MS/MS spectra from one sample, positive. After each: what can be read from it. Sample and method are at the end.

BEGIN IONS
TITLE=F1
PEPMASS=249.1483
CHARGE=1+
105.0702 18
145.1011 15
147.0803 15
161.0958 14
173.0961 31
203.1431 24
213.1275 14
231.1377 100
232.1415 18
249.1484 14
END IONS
C15H21O3+; most likely C15H20O3 as [M+H]+. No structure assigned. Confidence 0.93. Elutes at 444 s.

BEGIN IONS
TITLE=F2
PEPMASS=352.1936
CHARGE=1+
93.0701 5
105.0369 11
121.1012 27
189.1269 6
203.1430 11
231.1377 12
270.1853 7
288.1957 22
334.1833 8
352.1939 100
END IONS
Composition C19H30NO3S+; not identified further. Class: Prenol lipids. Confidence 0.98. Elutes at 444 s.

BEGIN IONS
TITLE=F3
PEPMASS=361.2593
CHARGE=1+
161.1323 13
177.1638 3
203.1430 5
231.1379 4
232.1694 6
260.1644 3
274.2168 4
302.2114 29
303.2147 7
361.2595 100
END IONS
C20H33N4O2+; most likely C20H32N4O2 as [M+H]+. No structure assigned. Confidence 0.95. Elutes at 445 s.

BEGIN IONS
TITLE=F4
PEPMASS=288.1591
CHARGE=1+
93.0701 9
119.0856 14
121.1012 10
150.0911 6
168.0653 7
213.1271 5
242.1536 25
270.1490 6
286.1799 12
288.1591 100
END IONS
Composition C17H22NO3+; not identified further. Confidence 1.00. Elutes at 445 s.

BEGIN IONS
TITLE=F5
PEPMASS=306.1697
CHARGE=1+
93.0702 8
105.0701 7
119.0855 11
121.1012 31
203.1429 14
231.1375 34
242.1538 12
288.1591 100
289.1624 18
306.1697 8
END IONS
Composition C17H24NO4+; not identified further. Confidence 1.00. Elutes at 445 s.

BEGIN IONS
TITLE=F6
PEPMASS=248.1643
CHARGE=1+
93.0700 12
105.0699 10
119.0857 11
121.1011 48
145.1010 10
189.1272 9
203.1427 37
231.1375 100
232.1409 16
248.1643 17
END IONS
Composition C15H22NO2+; not identified further. Class: Prenol lipids. Confidence 1.00. Elutes at 446 s.

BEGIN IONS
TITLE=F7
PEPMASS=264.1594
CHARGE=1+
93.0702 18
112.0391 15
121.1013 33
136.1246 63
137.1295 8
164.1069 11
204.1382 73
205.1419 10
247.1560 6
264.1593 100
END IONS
Composition C15H22NO3+; not identified further. Confidence 1.00. Elutes at 452 s.

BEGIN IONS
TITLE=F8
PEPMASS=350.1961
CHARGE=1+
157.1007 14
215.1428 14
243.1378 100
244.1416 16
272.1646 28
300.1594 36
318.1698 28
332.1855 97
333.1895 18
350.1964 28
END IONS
C19H28NO5+; most likely C19H27NO5 as [M+H]+. No structure assigned. Confidence 0.91. Elutes at 455 s.

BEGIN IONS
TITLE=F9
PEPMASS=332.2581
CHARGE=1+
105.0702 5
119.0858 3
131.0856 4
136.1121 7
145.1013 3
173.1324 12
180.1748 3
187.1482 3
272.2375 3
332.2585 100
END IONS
C21H34NO2+; most likely C21H33NO2 as [M+H]+. No structure assigned. Confidence 0.75. Elutes at 459 s.

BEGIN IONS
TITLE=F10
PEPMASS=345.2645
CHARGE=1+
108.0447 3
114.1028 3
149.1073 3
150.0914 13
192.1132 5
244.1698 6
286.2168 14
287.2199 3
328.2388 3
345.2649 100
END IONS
Tentative composition C20H33N4O+. Confidence 0.78. Elutes at 459 s.

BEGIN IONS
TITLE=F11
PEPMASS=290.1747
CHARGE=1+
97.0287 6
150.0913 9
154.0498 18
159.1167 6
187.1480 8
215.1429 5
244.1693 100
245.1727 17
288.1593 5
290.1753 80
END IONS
Composition C17H24NO3+; not identified further. Confidence 1.00. Elutes at 460 s.

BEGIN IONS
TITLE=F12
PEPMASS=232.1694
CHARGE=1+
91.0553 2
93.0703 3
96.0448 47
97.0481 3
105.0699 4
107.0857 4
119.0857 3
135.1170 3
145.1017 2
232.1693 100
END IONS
Composition C15H22NO+; not identified further. May be an in-source fragment. Confidence 0.99. Elutes at 469 s.

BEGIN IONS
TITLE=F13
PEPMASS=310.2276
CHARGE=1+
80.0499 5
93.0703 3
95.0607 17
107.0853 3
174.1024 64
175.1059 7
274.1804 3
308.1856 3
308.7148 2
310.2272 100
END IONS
Tentative composition C20H28N3+. Confidence 0.63. Elutes at 471 s.

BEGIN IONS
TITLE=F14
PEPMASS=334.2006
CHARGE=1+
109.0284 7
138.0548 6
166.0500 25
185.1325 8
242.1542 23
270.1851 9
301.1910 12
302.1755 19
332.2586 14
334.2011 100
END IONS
Tentative composition C19H28NO4+. Confidence 0.86. Elutes at 472 s.

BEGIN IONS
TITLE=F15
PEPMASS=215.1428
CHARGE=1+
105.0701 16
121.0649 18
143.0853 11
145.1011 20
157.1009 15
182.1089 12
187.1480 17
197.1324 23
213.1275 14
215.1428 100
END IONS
Composition C15H19O+; not identified further. Class: Prenol lipids. Confidence 1.00. Elutes at 473 s.

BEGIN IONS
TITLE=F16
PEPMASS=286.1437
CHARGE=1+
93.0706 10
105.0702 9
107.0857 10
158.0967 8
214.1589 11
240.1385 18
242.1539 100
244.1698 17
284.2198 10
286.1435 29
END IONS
Composition C17H20NO3+; not identified further. Confidence 0.99. Elutes at 473 s.

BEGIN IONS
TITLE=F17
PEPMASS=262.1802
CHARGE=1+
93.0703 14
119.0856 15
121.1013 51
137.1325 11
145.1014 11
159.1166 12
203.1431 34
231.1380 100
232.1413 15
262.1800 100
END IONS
Composition C16H24NO2+; not identified further. Confidence 0.99. Elutes at 479 s.

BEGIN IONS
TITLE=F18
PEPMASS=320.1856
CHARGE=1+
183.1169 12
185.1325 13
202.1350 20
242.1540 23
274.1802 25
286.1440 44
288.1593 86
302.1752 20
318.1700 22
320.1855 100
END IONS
Composition C18H26NO4+; not identified further. Confidence 1.00. Elutes at 481 s.

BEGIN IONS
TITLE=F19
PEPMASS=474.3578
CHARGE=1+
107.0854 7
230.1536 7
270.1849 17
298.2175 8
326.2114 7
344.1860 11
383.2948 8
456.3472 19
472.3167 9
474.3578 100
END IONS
Composition C29H48NO4+; not identified further. Confidence 0.96. Elutes at 483 s.

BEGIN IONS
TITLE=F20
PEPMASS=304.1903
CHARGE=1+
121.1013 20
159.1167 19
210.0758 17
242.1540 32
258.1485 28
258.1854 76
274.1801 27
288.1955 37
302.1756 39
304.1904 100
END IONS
Composition C18H26NO3+; not identified further. Confidence 1.00. Elutes at 485 s.

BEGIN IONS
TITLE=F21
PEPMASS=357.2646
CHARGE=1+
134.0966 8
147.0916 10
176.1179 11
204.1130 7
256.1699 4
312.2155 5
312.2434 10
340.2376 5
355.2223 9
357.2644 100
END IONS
Formula only (level 4): C21H32N4O, [M+H]+. Elutes at 486 s.

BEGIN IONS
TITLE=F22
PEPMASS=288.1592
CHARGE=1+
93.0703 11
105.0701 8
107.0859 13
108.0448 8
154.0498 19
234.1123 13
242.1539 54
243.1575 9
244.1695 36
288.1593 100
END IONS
Composition C17H22NO3+; not identified further. Confidence 1.00. Elutes at 489 s.

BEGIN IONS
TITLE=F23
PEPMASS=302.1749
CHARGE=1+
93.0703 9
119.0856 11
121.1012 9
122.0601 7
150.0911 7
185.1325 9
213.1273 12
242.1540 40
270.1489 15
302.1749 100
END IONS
Composition C18H24NO3+; not identified further. Confidence 0.96. Elutes at 494 s.

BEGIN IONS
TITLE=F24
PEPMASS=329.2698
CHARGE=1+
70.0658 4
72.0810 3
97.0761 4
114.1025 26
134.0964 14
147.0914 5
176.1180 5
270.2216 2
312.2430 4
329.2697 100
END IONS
Formula C20H32N4 ([M+H]+), rings plus double bonds: 7. No structure assigned. Elutes at 498 s.

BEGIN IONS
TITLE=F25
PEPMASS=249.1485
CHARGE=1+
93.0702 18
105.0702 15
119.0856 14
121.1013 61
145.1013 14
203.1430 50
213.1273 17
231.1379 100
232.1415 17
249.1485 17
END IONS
C15H21O3+; most likely C15H20O3 as [M+H]+. No structure assigned. Confidence 0.88. Elutes at 500 s.

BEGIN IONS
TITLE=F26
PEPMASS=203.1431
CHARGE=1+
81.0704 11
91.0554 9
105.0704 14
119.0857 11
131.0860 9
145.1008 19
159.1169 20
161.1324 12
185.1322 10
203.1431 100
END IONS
Composition C14H19O+; not identified further. Confidence 1.00. Possibly an in-source product of F25. Elutes at 502 s.

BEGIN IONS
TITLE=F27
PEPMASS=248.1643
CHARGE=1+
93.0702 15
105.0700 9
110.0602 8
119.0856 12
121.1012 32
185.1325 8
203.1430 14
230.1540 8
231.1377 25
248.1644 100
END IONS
Level 3: related to the [M+H]+ ion of parthenolide, C=C1C(=O)OC2C1CCC(C)=CCCC1(C)OC21, with +HN -O (-0.9840 Da). That gives C15H21NO2 ([M+H]+). Treat the relationship as a lead only. Elutes at 505 s.

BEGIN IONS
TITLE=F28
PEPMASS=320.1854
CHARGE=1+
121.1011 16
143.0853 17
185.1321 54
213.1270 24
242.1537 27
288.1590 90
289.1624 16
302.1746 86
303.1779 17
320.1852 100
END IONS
Composition C18H26NO4+; not identified further. Confidence 1.00. Elutes at 505 s.

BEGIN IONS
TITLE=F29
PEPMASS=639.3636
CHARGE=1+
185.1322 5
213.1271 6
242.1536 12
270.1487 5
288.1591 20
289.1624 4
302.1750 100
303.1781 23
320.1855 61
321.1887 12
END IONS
Composition C36H51N2O8+; not identified further. This ion alone may not settle the call. Confidence 0.90. Elutes at 507 s.

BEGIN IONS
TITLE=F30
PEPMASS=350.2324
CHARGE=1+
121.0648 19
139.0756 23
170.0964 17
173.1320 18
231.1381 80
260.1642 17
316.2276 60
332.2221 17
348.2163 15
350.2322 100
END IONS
Composition C20H32NO4+; not identified further. Confidence 1.00. Elutes at 507 s.

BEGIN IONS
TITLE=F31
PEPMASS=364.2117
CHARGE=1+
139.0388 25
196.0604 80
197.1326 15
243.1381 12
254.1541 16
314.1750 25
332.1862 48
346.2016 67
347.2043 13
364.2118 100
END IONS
Tentative composition C20H30NO5+. Confidence 0.65. Elutes at 510 s.

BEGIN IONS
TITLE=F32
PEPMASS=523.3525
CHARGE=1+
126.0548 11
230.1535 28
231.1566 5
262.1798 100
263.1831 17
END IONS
Composition C32H47N2O4+; not identified further. Confidence 0.91. Elutes at 515 s.

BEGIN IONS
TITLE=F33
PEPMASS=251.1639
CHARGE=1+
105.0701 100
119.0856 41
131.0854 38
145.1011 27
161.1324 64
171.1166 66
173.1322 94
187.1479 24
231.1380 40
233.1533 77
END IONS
Level 3: related to the [M+H-H2O]+ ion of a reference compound, CC1CCC2(C)C(CO)=CCCC2C1(C)CCC(=CC(=O)O)CO, with -C5H8 (-68.0626 Da). That gives C15H23O3+. The scaffold is a hypothesis. Elutes at 516 s.

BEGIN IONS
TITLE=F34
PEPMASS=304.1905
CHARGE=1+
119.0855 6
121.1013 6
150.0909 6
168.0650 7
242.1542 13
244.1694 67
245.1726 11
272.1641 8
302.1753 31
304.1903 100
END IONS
Composition C18H26NO3+; not identified further. Confidence 0.99. Elutes at 520 s.

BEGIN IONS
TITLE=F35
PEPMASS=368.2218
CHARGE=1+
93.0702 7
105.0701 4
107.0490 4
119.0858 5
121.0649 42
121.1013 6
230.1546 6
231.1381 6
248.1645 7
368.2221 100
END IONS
Tentative composition C23H30NO3+. Confidence 0.84. Elutes at 523 s.

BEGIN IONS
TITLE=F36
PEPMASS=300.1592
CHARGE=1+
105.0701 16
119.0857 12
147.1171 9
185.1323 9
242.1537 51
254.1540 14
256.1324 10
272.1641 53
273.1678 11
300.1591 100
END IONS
Composition C18H22NO3+; not identified further. Confidence 0.98. Elutes at 524 s.

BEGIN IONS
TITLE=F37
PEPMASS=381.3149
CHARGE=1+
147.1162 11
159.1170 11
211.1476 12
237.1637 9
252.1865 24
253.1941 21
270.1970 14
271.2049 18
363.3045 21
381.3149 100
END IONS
Composition C27H41O+; not identified further. Class: Steroids and steroid derivatives. Confidence 0.92. Elutes at 527 s.

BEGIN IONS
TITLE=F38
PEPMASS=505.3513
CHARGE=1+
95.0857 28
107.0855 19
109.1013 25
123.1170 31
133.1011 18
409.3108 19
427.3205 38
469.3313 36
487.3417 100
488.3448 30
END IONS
Composition C30H49O6+; not identified further. Confidence 1.00. Elutes at 529 s.

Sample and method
Source: Dysidea (sponge)
Preparation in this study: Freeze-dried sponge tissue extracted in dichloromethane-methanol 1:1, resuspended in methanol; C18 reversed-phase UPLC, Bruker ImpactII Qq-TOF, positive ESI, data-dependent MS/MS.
Extract: dichloromethane-methanol (1:1)
Setting: Solomon Islands
Material: frozen sponge tissue
Method: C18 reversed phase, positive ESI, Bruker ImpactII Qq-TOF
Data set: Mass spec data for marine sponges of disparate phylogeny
